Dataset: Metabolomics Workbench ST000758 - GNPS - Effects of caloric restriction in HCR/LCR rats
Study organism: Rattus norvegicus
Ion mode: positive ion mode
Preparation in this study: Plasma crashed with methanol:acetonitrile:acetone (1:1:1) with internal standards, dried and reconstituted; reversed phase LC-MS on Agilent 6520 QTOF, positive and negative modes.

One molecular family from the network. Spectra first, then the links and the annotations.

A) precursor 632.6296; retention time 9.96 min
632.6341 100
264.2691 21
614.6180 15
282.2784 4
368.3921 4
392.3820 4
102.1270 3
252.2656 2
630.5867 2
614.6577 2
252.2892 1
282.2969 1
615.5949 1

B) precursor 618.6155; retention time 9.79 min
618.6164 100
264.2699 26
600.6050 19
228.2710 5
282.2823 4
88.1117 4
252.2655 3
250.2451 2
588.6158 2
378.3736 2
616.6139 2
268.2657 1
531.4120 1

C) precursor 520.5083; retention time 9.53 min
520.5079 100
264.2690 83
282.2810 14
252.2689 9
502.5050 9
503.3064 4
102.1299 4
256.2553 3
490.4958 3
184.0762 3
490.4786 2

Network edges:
A - B: 14.0140 (+CH2)
B - C: 98.1072 (+C7H14)

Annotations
A: Fragments: 282.2784 C18H36NO+, 264.2691 C18H34N+. ceramide; Cer 18:1;O2/24:0; C42H83NO3; [M+H-H2O]+.
B: Head-group and chain ions give ceramide: Cer 18:1;O2/23:0, C41H81NO3, [M+H-H2O]+.
C: Cer 18:1;O2/16:0, C34H67NO3, [M+H-H2O]+; ceramide by its class-specific fragments.
